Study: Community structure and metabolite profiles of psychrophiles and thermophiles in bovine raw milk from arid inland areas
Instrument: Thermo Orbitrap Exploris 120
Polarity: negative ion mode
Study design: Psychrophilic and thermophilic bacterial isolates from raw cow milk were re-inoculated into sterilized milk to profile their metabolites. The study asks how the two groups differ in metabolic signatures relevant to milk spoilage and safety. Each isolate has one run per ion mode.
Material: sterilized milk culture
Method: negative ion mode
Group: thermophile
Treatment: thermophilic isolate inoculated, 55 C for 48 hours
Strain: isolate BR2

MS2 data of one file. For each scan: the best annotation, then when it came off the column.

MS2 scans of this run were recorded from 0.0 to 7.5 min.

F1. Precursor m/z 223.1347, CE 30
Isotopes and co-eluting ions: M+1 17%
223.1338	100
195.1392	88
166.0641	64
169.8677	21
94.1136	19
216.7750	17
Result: The ion is C13H19O3-. Observed at 334 s.
Fragment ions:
  223.1338 C13H19O3- precursor
  195.1392 C12H19O2-
  166.0641 C9H10O3-•

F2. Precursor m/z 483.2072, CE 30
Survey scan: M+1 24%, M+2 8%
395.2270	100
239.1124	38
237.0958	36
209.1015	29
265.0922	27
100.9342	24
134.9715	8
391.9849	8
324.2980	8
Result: Formula C24H36O8S ([M-H]-), rings plus double bonds: 7. No structure assigned. Observed at 376 s.
Fragment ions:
  395.2270 C22H35O4S-
  265.0922 C14H17O3S-
  239.1124 C13H19O2S-
  237.0958 C13H17O2S-
  209.1015 C12H17OS-

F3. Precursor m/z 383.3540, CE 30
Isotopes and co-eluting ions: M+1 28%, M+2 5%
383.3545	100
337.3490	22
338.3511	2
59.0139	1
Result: The ion is C24H47O3-. Class: Fatty Acyls. Observed at 411 s.
Fragment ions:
  383.3545 C24H47O3- precursor
  337.3490 C23H45O-
  59.0139 C2H3O2-

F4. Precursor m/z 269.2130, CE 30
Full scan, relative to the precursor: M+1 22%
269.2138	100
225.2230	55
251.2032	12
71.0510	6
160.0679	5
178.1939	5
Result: Likely formula C16H30O3 ([M-H]-, ion C16H29O3-). Observed at 404 s.
Chance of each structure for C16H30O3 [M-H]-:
  16-oxohexadecanoic acid, O=CCCCCCCCCCCCCCCC(=O)O (30%)
  14-oxohexadecanoic acid, CCC(=O)CCCCCCCCCCCCC(=O)O (8%)
  9-Oxohexadecanoic acid, CCCCCCCC(=O)CCCCCCCC(=O)O (4%)
  11-Oxohexadecanoic acid, CCCCCC(=O)CCCCCCCCCC(=O)O (4%)
  something else (54%)
Fragment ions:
  269.2138 C16H29O3- precursor
  251.2032 C16H27O2-
  225.2230 C15H29O-
  71.0510 C4H7O-

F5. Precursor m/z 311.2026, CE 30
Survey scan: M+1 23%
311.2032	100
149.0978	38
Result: Likely formula C21H28O2 ([M-H]-, ion C21H27O2-). Class: Benzene and substituted derivatives. Observed at 407 s.
Chance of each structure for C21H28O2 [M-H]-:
  4-tert-butyl-2-[(5-tert-butyl-2-hydroxyphenyl)methyl]phenol, CC(C)(C)c1ccc(O)c(Cc2cc(C(C)(C)C)ccc2O)c1 (13%)
  Cc1ccc(C(C)C)c(O)c1Cc1c(C)ccc(C(C)C)c1O (9%)
  2-tert-butyl-6-[(3-tert-butyl-2-hydroxyphenyl)methyl]phenol, CC(C)(C)c1cccc(Cc2cccc(C(C)(C)C)c2O)c1O (5%)
  4-butan-2-yl-2-[(5-butan-2-yl-2-hydroxyphenyl)methyl]phenol, CCC(C)c1ccc(O)c(Cc2cc(C(C)CC)ccc2O)c1 (4%)
  Cc1cc(Cc2cc(C)c(C(C)C)cc2O)c(O)cc1C(C)C (3%)
  something else (66%)
Fragment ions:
  311.2032 C21H27O2- precursor
  149.0978 C10H13O-

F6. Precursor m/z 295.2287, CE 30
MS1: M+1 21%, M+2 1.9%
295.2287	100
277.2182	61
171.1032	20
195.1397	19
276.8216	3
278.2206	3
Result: The ion is C18H31O3-. Class: Fatty Acyls. Observed at 364 s.
Fragment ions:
  295.2287 C18H31O3- precursor
  277.2182 C18H29O2-
  195.1397 C12H19O2-
  171.1032 C9H15O3-

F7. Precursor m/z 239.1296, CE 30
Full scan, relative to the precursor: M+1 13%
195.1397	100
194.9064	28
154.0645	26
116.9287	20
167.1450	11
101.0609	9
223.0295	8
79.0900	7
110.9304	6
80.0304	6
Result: Likely formula C13H20O4 ([M-H]-, ion C13H19O4-). Observed at 308 s.
Chance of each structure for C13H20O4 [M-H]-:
  CC(C)CC(=O)C1=C(O)C(CC(C)C)OC1=O (7%)
  CC(C)(C)C(=O)C1(O)OC(=O)C=C1C(C)(C)C (in silico) (7%)
  something else (86%)
Fragment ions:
  195.1397 C12H19O2-
  167.1450 C11H19O-
  154.0645 C8H10O3-•
  101.0609 C5H9O2-

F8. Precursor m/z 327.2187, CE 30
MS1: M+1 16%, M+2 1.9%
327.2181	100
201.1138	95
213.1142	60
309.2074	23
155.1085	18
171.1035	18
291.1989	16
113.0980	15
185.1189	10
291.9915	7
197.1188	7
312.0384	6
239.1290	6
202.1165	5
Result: Likely formula C18H32O5 ([M-H]-, ion C18H31O5-). Class: Fatty Acyls. Observed at 278 s.
Chance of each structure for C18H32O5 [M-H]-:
  CCCCCC(=O)CCC(O)C(=O)CCCCCCCC(=O)O (in silico) (14%)
  something else (86%)
Fragment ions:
  327.2181 C18H31O5- precursor
  309.2074 C18H29O4-
  239.1290 C13H19O4-
  213.1142 C11H17O4-
  201.1138 C10H17O4-
  197.1188 C11H17O3-
  185.1189 C10H17O3-
  171.1035 C9H15O3-
  155.1085 C9H15O2-
  113.0980 C7H13O-

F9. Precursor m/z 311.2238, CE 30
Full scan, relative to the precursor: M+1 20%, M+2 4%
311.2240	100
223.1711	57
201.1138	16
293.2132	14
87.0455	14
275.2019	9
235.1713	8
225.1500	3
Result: The ion is C18H31O4-. Class: Fatty Acyls. Observed at 299 s.
Fragment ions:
  311.2240 C18H31O4- precursor
  293.2132 C18H29O3-
  275.2019 C18H27O2-
  235.1713 C15H23O2-
  225.1500 C13H21O3-
  223.1711 C14H23O2-
  201.1138 C10H17O4-
  87.0455 C4H7O2-

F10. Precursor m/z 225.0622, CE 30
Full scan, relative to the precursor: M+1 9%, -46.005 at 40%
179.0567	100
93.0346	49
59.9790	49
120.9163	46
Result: The ion is C7H13O8-. Observed at 310 s.
Fragment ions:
  179.0567 C6H11O6-
  93.0346 C6H5O-

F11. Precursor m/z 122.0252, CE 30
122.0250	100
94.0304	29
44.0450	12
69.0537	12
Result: Likely formula C6H5NO2 ([M-H]-, ion C6H4NO2-). Observed at 273 s.
Fragment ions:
  122.0250 C6H4NO2- precursor
  94.0304 C5H4NO-

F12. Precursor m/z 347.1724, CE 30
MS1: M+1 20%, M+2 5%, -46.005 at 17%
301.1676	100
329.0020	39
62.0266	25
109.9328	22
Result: The ion is C16H27O8-. Observed at 409 s.
Fragment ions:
  301.1676 C15H25O6-

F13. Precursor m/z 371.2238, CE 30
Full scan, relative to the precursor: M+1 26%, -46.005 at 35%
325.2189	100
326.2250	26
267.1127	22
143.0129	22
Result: The ion is C23H31O4-. Observed at 407 s.
Fragment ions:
  325.2189 C22H29O2-

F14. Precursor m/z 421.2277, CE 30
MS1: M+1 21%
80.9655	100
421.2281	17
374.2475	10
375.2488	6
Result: Likely formula C20H38O7S ([M-H]-, ion C20H37O7S-). Class: Fatty Acyls. Observed at 346 s.
Chance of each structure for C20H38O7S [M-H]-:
  Docusate, CCCCC(CC)COC(=O)CC(C(=O)OCC(CC)CCCC)S(=O)(=O)O (30%)
  1,4-dioctoxy-1,4-dioxobutane-2-sulfonic acid, CCCCCCCCOC(=O)CC(C(=O)OCCCCCCCC)S(=O)(=O)O (11%)
  CC(COC(=O)CC(C(=O)OCC(C)CC(C)(C)C)S(=O)(=O)O)CC(C)(C)C (8%)
  2,3-bis(2-ethylhexyl)-2-sulfobutanedioic acid, CCCCC(CC)CC(C(=O)O)C(CC(CC)CCCC)(C(=O)O)S(=O)(=O)O (7%)
  1,4-di(octan-4-yloxy)-1,4-dioxobutane-2-sulfonic acid, CCCCC(CCC)OC(=O)CC(C(=O)OC(CCC)CCCC)S(=O)(=O)O (5%)
  something else (39%)
Fragment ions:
  421.2281 C20H37O7S- precursor
  80.9655 HO3S-

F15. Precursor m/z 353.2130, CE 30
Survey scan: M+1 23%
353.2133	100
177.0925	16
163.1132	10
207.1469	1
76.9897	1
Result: The ion is C23H29O3-. Observed at 395 s.
Chance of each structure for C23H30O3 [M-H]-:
  Cc1cc(C(C)(C)C)cc(Cc2cc(C(C)(C)C)cc(C=O)c2O)c1O (27%)
  something else (73%)
Fragment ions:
  353.2133 C23H29O3- precursor
  177.0925 C11H13O2-
  163.1132 C11H15O-

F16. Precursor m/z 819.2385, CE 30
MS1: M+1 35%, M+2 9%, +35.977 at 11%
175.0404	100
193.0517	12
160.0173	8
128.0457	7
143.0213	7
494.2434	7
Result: [M-H]- of C38H44O20: Smiglaside C (Not validated), COc1cc(C=CC(=O)OCC2OC(CO)(OC3OC(COC(C)=O)C(OC(C)=O)C(O)C3OC(C)=O)C(OC(=O)C=Cc3ccc(O)c(OC)c3)C2O)ccc1O, or an isomer much like it. Class: Carboxylic acids and derivatives. Observed at 290 s.
Chance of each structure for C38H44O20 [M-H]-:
  COc1cc(C=CC(=O)OCC2OC(COC(C)=O)(OC3OC(COC(C)=O)C(O)C(O)C3O)C(OC(=O)C=Cc3ccc(O)c(OC)c3)C2OC(C)=O)ccc1O (21%)
  Smiglaside C (Not validated), COc1cc(C=CC(=O)OCC2OC(CO)(OC3OC(COC(C)=O)C(OC(C)=O)C(O)C3OC(C)=O)C(OC(=O)C=Cc3ccc(O)c(OC)c3)C2O)ccc1O (7%)
  COc1cc(C=CC(=O)OCC2OC(COC(C)=O)(OC3OC(COC(C)=O)C(O)C(O)C3OC(C)=O)C(OC(=O)C=Cc3ccc(O)c(OC)c3)C2O)ccc1O (5%)
  something else (67%)
Fragment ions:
  193.0517 C10H9O4-
  175.0404 C10H7O3-
